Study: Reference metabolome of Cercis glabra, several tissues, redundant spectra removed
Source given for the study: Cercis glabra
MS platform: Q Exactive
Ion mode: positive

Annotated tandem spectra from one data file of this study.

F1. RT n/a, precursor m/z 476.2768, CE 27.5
55.0550	23 (C4H7+)
62.0607	31 (C2H8NO+)
67.0549	66 (C5H7+)
69.0704	9 (C5H9+)
79.0547	33 (C6H7+)
81.0703	61 (C6H9+)
83.0495	5 (C5H7O+)
83.0861	9 (C6H11+)
91.0544	10 (C7H7+)
93.0702	46 (C7H9+)
95.0859	46 (C7H11+)
98.9843	19 (H4O4P+)
99.9269	4
105.0702	21 (C8H9+)
107.0859	31 (C8H11+)
109.1014	17 (C8H13+)
119.0855	8 (C9H11+)
121.1010	17 (C9H13+)
125.0962	6 (C8H13O+)
131.0852	5 (C10H11+)
133.1012	8 (C10H13+)
135.1165	5 (C10H15+)
146.0322	5
189.1129	5 (C9H17O4+)
304.2625	10 (C20H34NO+)
335.2573	100 (C21H35O3+)
458.2643	8
476.2743	7 (precursor)
Annotation: Lipid: LPE 18:3 (C23H42NO7P, [M+H]+). The chain is known only by its carbons and double bonds.

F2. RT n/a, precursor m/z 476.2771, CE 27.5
55.0550	15 (C4H7+)
57.0343	16 (C3H5O+)
67.0549	55 (C5H7+)
69.0705	15 (C5H9+)
79.0547	30 (C6H7+)
81.0704	46 (C6H9+)
83.0861	4
91.0546	13 (C7H7+)
93.0702	32 (C7H9+)
95.0493	4
95.0858	35 (C7H11+)
105.0701	6 (C8H9+)
107.0858	13 (C8H11+)
109.1014	11 (C8H13+)
119.0856	6 (C9H11+)
121.1012	10 (C9H13+)
131.0853	4 (C10H11+)
133.1011	4 (C10H13+)
135.1167	6 (C10H15+)
335.2573	100 (C21H35O3+)
Annotation: Lipid: LPE 18:3 (C23H42NO7P, [M+H]+). Double-bond position and branching are not determined.

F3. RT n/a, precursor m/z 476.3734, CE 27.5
55.0551	17 (C4H7+)
65.0396	4
67.0549	32 (C5H7+)
69.0706	18 (C5H9+)
79.0548	33 (C6H7+)
81.0704	100 (C6H9+)
83.0499	5 (C5H7O+)
83.0859	4
91.0548	29 (C7H7+)
93.0703	68 (C7H9+)
95.0496	15 (C6H7O+)
95.0859	55 (C7H11+)
105.0701	49 (C8H9+)
107.0857	48 (C8H11+)
109.0652	6 (C7H9O+)
109.1016	26 (C8H13+)
119.0856	43 (C9H11+)
121.1012	49 (C9H13+)
123.1166	5 (C9H15+)
131.0853	16 (C10H11+)
133.1012	19 (C10H13+)
135.1169	11 (C10H15+)
143.0854	9 (C11H11+)
145.1010	24 (C11H13+)
147.1168	15 (C11H15+)
149.1327	14 (C11H17+)
157.1013	5 (C12H13+)
159.1165	26 (C12H15+)
161.1324	13 (C12H17+)
171.1166	5 (C13H15+)
173.1326	5 (C13H17+)
187.1476	5 (C14H19+)
194.1150	9
195.1174	4
201.1639	5 (C15H21+)
257.2263	5 (C19H29+)
Annotation: Ion formula C29H50NO4+; adduct and structure open. Confidence 1.00.

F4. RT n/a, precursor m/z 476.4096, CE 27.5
55.0550	8 (C4H7+)
67.0548	26 (C5H7+)
69.0705	34 (C5H9+)
79.0547	24 (C6H7+)
81.0704	69 (C6H9+)
83.0860	11 (C6H11+)
91.0548	8 (C7H7+)
93.0702	48 (C7H9+)
95.0496	7 (C6H7O+)
95.0860	100 (C7H11+)
105.0701	45 (C8H9+)
107.0859	78 (C8H11+)
109.1013	49 (C8H13+)
119.0857	43 (C9H11+)
121.1012	61 (C9H13+)
123.1168	12 (C9H15+)
131.0853	9 (C10H11+)
133.1007	35 (C10H13+)
135.1166	44 (C10H15+)
137.0962	7 (C9H13O+)
145.1009	11 (C11H13+)
147.1167	29 (C11H15+)
149.1324	21 (C11H17+)
159.1164	9 (C12H15+)
161.1325	11 (C12H17+)
164.0830	11 (C10H12O2+•)
165.0907	62 (C10H13O2+)
166.0941	7
167.1065	8 (C10H15O2+)
175.1479	22 (C13H19+)
177.1636	59 (C13H21+)
189.1638	11 (C14H21+)
203.1793	45 (C15H23+)
405.3511	11 (C30H45+ (H9NO3 lost))
423.3612	22 (C30H47O+ (2 H2O + NH3 lost))
441.3723	58 (C30H49O2+ (H2O + NH3 lost))
Annotation: Likely formula C30H50O3 ([M+NH4]+, ion C30H54NO3+). Class: Prenol lipids. Confidence 0.92.

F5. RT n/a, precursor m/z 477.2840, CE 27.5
55.0186	17 (C3H3O+)
55.0550	60 (C4H7+)
57.0343	19 (C3H5O+)
67.0549	60 (C5H7+)
69.0705	18 (C5H9+)
79.0547	63 (C6H7+)
81.0339	100 (C5H5O+)
81.0704	55 (C6H9+)
83.0860	38 (C6H11+)
91.0546	46 (C7H7+)
93.0702	40 (C7H9+)
95.0494	46 (C6H7O+)
95.0859	29 (C7H11+)
97.1014	38 (C7H13+)
105.0701	41 (C8H9+)
107.0494	36 (C7H7O+)
107.0856	32 (C8H11+)
109.1011	22 (C8H13+)
117.0698	17 (C9H9+)
119.0856	28 (C9H11+)
121.0648	34 (C8H9O+)
121.1011	18 (C9H13+)
125.0958	27 (C8H13O+)
129.0698	28 (C10H9+)
131.0854	29 (C10H11+)
145.0647	22 (C10H9O+)
145.1009	17 (C11H13+)
165.0907	49 (C10H13O2+)
193.1219	27 (C12H17O2+)
267.1582	60 (C15H23O4+)
341.2094	17
367.2250	19
385.2361	35 (C24H33O4+ (C3H8O3 lost))
433.2578	41 (C25H37O6+ (C2H4O lost))
459.2727	79 (C27H39O6+ (H2O lost))
477.2840	40 (precursor)
Annotation: Ion formula C27H41O7+; adduct and structure open. Confidence 0.97.

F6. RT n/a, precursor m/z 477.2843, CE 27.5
55.0186	14 (C3H3O+)
55.0551	56 (C4H7+)
57.0341	18 (C3H5O+)
67.0549	61 (C5H7+)
69.0706	16 (C5H9+)
79.0548	66 (C6H7+)
81.0340	100 (C5H5O+)
81.0704	68 (C6H9+)
83.0495	20 (C5H7O+)
83.0861	30 (C6H11+)
91.0546	62 (C7H7+)
93.0703	41 (C7H9+)
95.0495	45 (C6H7O+)
95.0859	24 (C7H11+)
97.1015	36 (C7H13+)
105.0702	43 (C8H9+)
107.0495	31 (C7H7O+)
107.0858	34 (C8H11+)
109.1012	19 (C8H13+)
117.0700	19 (C9H9+)
119.0856	28 (C9H11+)
121.0648	28 (C8H9O+)
121.1013	14 (C9H13+)
125.0960	25 (C8H13O+)
129.0697	24 (C10H9+)
131.0854	28 (C10H11+)
133.1007	17 (C10H13+)
145.1015	18 (C11H13+)
147.1167	15 (C11H15+)
193.1223	27 (C12H17O2+)
267.1586	47 (C15H23O4+)
367.2260	15 (C24H31O3+)
385.2369	24 (C24H33O4+ (C3H8O3 lost))
433.2577	17 (C25H37O6+ (C2H4O lost))
459.2733	58 (C27H39O6+ (H2O lost))
477.2840	50 (precursor)
Annotation: Ion formula C27H41O7+; adduct and structure open. Confidence 0.97.

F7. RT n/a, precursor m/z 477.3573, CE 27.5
55.0550	45 (C4H7+)
67.0548	32 (C5H7+)
69.0705	49 (C5H9+)
79.0547	26 (C6H7+)
81.0703	100 (C6H9+)
83.0860	26 (C6H11+)
91.0545	23 (C7H7+)
93.0703	34 (C7H9+)
95.0859	74 (C7H11+)
105.0702	25 (C8H9+)
107.0854	34 (C8H11+)
109.1015	34 (C8H13+)
119.0855	21 (C9H11+)
121.0649	43 (C8H9O+)
121.1014	17 (C9H13+)
123.0806	21 (C8H11O+)
123.1169	24 (C9H15+)
125.0597	14 (C7H9O2+)
127.0753	15 (C7H11O2+)
131.0856	16 (C10H11+)
133.1012	20 (C10H13+)
135.0804	9 (C9H11O+)
137.0596	9 (C8H9O2+)
139.0752	66 (C8H11O2+)
145.1010	8 (C11H13+)
149.0961	20 (C10H13O+)
151.0750	23 (C9H11O2+)
159.1167	15 (C12H15+)
165.0908	60 (C10H13O2+)
171.1157	12
177.0910	18 (C11H13O2+)
179.0699	74 (C10H11O3+)
203.1064	23 (C13H15O2+)
441.3346	35 (C29H45O3+ (2 H2O lost))
459.3442	36
477.3568	30 (precursor)
Annotation: Ion formula C29H49O5+; adduct and structure open. Class: Prenol lipids. Confidence 0.98.

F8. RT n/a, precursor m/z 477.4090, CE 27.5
55.0550	20 (C4H7+)
67.0549	26 (C5H7+)
69.0705	25 (C5H9+)
71.0498	11 (C4H7O+)
79.0547	30 (C6H7+)
81.0704	100 (C6H9+)
83.0858	7 (C6H11+)
91.0545	23 (C7H7+)
93.0702	93 (C7H9+)
95.0858	93 (C7H11+)
97.1013	14 (C7H13+)
105.0701	62 (C8H9+)
107.0857	71 (C8H11+)
109.1014	52 (C8H13+)
111.0807	12 (C7H11O+)
119.0856	85 (C9H11+)
121.1011	59 (C9H13+)
123.1172	24 (C9H15+)
131.0854	13 (C10H11+)
133.1013	31 (C10H13+)
135.1169	31 (C10H15+)
145.1010	31 (C11H13+)
147.1169	33 (C11H15+)
149.1323	35 (C11H17+)
159.1163	36 (C12H15+)
161.1330	25 (C12H17+)
163.1475	22 (C12H19+)
173.1320	21 (C13H17+)
175.1480	15 (C13H19+)
187.1478	15 (C14H19+)
189.1645	10 (C14H21+)
201.1636	7 (C15H21+)
215.1794	12 (C16H23+)
217.1951	18 (C16H25+)
459.3982	6 (C34H51+ (H2O lost))
477.4095	45 (precursor)
Annotation: Level 4: C34H53O+.

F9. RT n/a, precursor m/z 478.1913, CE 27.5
69.0341	100 (C4H5O+)
85.0288	5 (C4H5O2+)
91.0545	3
97.0287	6 (C5H5O2+)
115.0390	96 (C5H7O3+)
117.0698	9 (C9H9+)
123.0439	6 (C7H7O2+)
127.0389	19 (C6H7O3+)
131.0490	6 (C9H7O+)
135.0438	14 (C8H7O2+)
145.0644	15 (C10H9O+)
147.0433	3
155.0700	21 (C8H11O3+)
157.0649	4 (C11H9O+)
161.0595	5 (C10H9O2+)
167.0697	8 (C9H11O3+)
173.0593	11 (C11H9O2+)
175.0751	5 (C11H11O2+)
187.0750	5 (C12H11O2+)
191.0699	13 (C11H11O3+)
201.0537	4
203.0697	6 (C12H11O3+)
205.0859	4
219.0651	6 (C12H11O4+)
251.0906	5 (C13H15O5+)
263.0908	4
269.1010	8 (C13H17O6+)
281.1013	9 (C14H17O6+)
299.1123	9 (C14H19O7+)
Annotation: Likely formula C20H28O12 ([M+NH4]+, ion C20H32NO12+). Confidence 0.99.

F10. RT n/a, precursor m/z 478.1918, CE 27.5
69.0342	100 (C4H5O+)
81.0340	5 (C5H5O+)
85.0290	9 (C4H5O2+)
91.0545	5 (C7H7+)
97.0286	6 (C5H5O2+)
115.0391	98 (C5H7O3+)
117.0700	8 (C9H9+)
119.0490	4
123.0440	7 (C7H7O2+)
127.0390	19 (C6H7O3+)
131.0494	6 (C9H7O+)
135.0438	17 (C8H7O2+)
144.0568	3
145.0646	19 (C10H9O+)
147.0439	9 (C9H7O2+)
155.0701	20 (C8H11O3+)
157.0646	4
159.0803	5 (C11H11O+)
161.0594	4 (C10H9O2+)
167.0699	9 (C9H11O3+)
173.0598	14 (C11H9O2+)
175.0752	6 (C11H11O2+)
183.0804	4
187.0745	6
191.0698	18 (C11H11O3+)
203.0703	8 (C12H11O3+)
207.0807	7 (C15H11O+)
219.0648	9 (C12H11O4+)
251.0915	5 (C13H15O5+)
253.0864	4 (C16H13O3+)
263.0913	6
269.1017	9 (C13H17O6+)
270.1120	7
281.1016	15 (C14H17O6+)
299.1126	9 (C14H19O7+)
316.1163	6
Annotation: Likely formula C20H28O12 ([M+NH4]+, ion C20H32NO12+). Confidence 0.99.

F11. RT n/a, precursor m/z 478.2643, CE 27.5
55.0186	5 (C3H3O+)
55.0550	8 (C4H7+)
69.0342	19 (C4H5O+)
69.0705	18 (C5H9+)
71.0496	5 (C4H7O+)
79.0547	8 (C6H7+)
81.0340	11 (C5H5O+)
81.0703	17 (C6H9+)
83.0860	11 (C6H11+)
85.0289	46 (C4H5O2+)
87.0081	21 (C3H3O3+)
93.0702	20 (C7H9+)
95.0857	38 (C7H11+)
97.0286	16 (C5H5O2+)
97.1015	7 (C7H13+)
99.0442	7 (C5H7O2+)
99.0806	8 (C6H11O+)
105.0184	16 (C3H5O4+)
105.0701	7 (C8H9+)
107.0857	52 (C8H11+)
109.0286	12 (C6H5O2+)
109.1013	10 (C8H13+)
119.0853	5 (C9H11+)
121.1011	74 (C9H13+)
125.0958	5 (C8H13O+)
127.0388	20 (C6H7O3+)
135.1167	23 (C10H15+)
137.1321	10 (C10H17+)
145.0493	7 (C6H9O4+)
149.1321	8 (C11H17+)
159.0292	5 (C6H7O5+)
177.1634	100 (C13H21+)
195.1738	17 (C13H23O+)
213.1842	14 (C13H25O2+)
299.1010	5
317.1122	6
Annotation: Likely formula C22H36O10 ([M+NH4]+, ion C22H40NO10+). Confidence 0.98.

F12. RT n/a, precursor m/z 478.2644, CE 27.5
53.0392	4 (C4H5+)
55.0550	11 (C4H7+)
57.0343	15 (C3H5O+)
67.0548	7 (C5H7+)
69.0342	5 (C4H5O+)
69.0705	8 (C5H9+)
71.0497	100 (C4H7O+)
73.0289	5 (C3H5O2+)
75.0446	5 (C3H7O2+)
79.0547	14 (C6H7+)
81.0703	10 (C6H9+)
83.0496	12 (C5H7O+)
85.0288	100 (C4H5O2+)
86.0968	4
91.0545	22 (C7H7+)
93.0701	57 (C7H9+)
95.0496	8 (C6H7O+)
95.0855	7 (C7H11+)
97.0285	4 (C5H5O2+)
99.0443	5 (C5H7O2+)
105.0701	11 (C8H9+)
107.0857	65 (C8H11+)
109.0651	6 (C7H9O+)
109.1015	4 (C8H13+)
111.0443	6 (C6H7O2+)
119.0853	7 (C9H11+)
120.0809	5
121.0648	4
121.1011	5 (C9H13+)
127.0386	4 (C6H7O3+)
129.0545	24 (C6H9O3+)
135.1165	28 (C10H15+)
147.0653	10
149.0964	5
149.1324	4 (C11H17+)
164.0910	7
Annotation: Level 3: related to the [M+NH4]+ ion of a known compound, CC1(C)C2CC=C(COC3OC(COC4OCC(O)(CO)C4O)C(O)C(O)C3O)C1C2, with +CH2 (+14.0157 Da). Likely C22H36O10, observed as [M+NH4]+. The link is tentative.

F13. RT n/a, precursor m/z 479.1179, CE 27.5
69.0341	4
81.0702	4 (C6H9+)
85.0288	7 (C4H5O2+)
93.0702	4 (C7H9+)
95.0857	5 (C7H11+)
121.1007	3
228.0407	4
274.0460	7
301.0338	20 (C15H9O7+)
302.0414	77 (C15H10O7+•)
317.0648	100 (C16H13O7+)
479.1179	24 (precursor)
Annotation: Ion formula C22H23O12+; adduct and structure open. Class: Flavonoids. Confidence 1.00.

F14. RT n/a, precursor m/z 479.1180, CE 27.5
57.0337	5 (C3H5O+)
69.0341	5 (C4H5O+)
71.0497	23 (C4H7O+)
85.0289	34 (C4H5O2+)
97.0289	5 (C5H5O2+)
139.0386	3 (C7H7O3+)
153.0180	16 (C7H5O4+)
217.0489	4 (C12H9O4+)
229.0492	5 (C13H9O4+)
245.0436	5 (C13H9O5+)
246.0510	3
257.0446	4 (C14H9O5+)
273.0388	5 (C14H9O6+)
274.0464	7
285.0391	6 (C15H9O6+)
301.0338	5
302.0415	19 (C15H10O7+•)
317.0649	100 (C16H13O7+)
318.0366	8
333.0597	63
Annotation: [M+H]+ of C22H22O12. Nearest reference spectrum Isorhamnetin-3-O-glucoside, COc1cc(-c2oc3cc(O)cc(O)c3c(=O)c2OC2OC(CO)C(O)C(O)C2O)ccc1O; the fit is partial, so an isomer is as likely. Alternative with the same formula: Mearnsitrin (COc1c(O)cc(-c2oc3cc(O)cc(O)c3c(=O)c2OC2OC(C)C(O)C(O)C2O)cc1O). Belongs to Flavonoids.

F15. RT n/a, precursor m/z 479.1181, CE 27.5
69.0342	7 (C4H5O+)
81.0340	5 (C5H5O+)
85.0288	14 (C4H5O2+)
97.0288	5 (C5H5O2+)
153.0181	12 (C7H5O4+)
229.0490	6 (C13H9O4+)
246.0519	3
257.0436	4 (C14H9O5+)
274.0464	6
285.0388	7 (C15H9O6+)
302.0413	20 (C15H10O7+•)
317.0648	100 (C16H13O7+)
Annotation: Putatively Isorhamnetin-3-O-glucoside (C22H22O12, [M+H]+): COc1cc(-c2oc3cc(O)cc(O)c3c(=O)c2OC2OC(CO)C(O)C(O)C2O)ccc1O Stereochemistry is not determined. Belongs to Phenylpropanoids and polyketides / Flavonoids.

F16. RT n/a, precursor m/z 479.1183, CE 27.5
55.0551	3
57.0344	16 (C3H5O+)
67.0548	10 (C5H7+)
69.0342	10 (C4H5O+)
69.0705	10 (C5H9+)
71.0499	4 (C4H7O+)
73.0290	26 (C3H5O2+)
79.0547	5 (C6H7+)
81.0704	19 (C6H9+)
85.0289	22 (C4H5O2+)
92.0862	4
93.0703	17 (C7H9+)
95.0859	22 (C7H11+)
97.0288	10 (C5H5O2+)
105.0701	9 (C8H9+)
107.0857	17 (C8H11+)
109.1016	5 (C8H13+)
121.1012	16 (C9H13+)
123.0440	3
123.1168	4
125.0959	3
135.0434	3
135.1169	4 (C10H15+)
139.0389	4 (C7H7O3+)
149.0231	4
153.0179	16 (C7H5O4+)
153.0545	3
177.1633	11
243.0659	3
258.0522	13 (C14H10O5+•)
271.0599	4 (C15H11O5+)
286.0470	4
287.0548	13 (C15H11O6+)
317.0646	67 (C16H13O7+)
333.0605	16 (C16H13O8+)
347.0754	100 (C17H15O8+)
Annotation: Ion formula C22H23O12+; adduct and structure open. Class: Flavonoids. Confidence 1.00.

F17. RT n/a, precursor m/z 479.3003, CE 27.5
55.0551	34 (C4H7+)
57.0343	22 (C3H5O+)
67.0550	88 (C5H7+)
69.0706	42 (C5H9+)
79.0548	63 (C6H7+)
81.0340	50 (C5H5O+)
81.0704	100 (C6H9+)
83.0497	19 (C5H7O+)
83.0861	21 (C6H11+)
85.0293	27 (C4H5O2+)
91.0546	60 (C7H7+)
93.0702	72 (C7H9+)
95.0495	29 (C6H7O+)
95.0858	31 (C7H11+)
97.0651	15 (C6H9O+)
105.0702	44 (C8H9+)
107.0495	11 (C7H7O+)
107.0859	38 (C8H11+)
111.0806	11 (C7H11O+)
117.0704	12 (C9H9+)
119.0855	27 (C9H11+)
121.1012	22 (C9H13+)
129.0699	14 (C10H9+)
131.0855	19 (C10H11+)
133.1011	17 (C10H13+)
147.1170	14 (C11H15+)
149.0960	10 (C10H13O+)
149.1326	12 (C11H17+)
175.1122	12 (C12H15O+)
193.1216	20 (C12H17O2+)
211.1321	20 (C12H19O3+)
267.1589	20 (C15H23O4+)
269.1740	14 (C15H25O4+)
285.1009	14
461.2896	29 (C27H41O6+ (H2O lost))
479.3013	62 (precursor)
Annotation: Ion formula C27H43O7+; adduct and structure open. Confidence 0.93.

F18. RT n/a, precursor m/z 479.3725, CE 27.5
67.0549	4
81.0703	5 (C6H9+)
95.0858	4 (C7H11+)
109.1014	6 (C8H13+)
137.0959	14 (C9H13O+)
165.0907	100 (C10H13O2+)
205.1219	3
Annotation: Ion formula C29H51O5+; adduct and structure open. Class: Prenol lipids. Confidence 1.00.
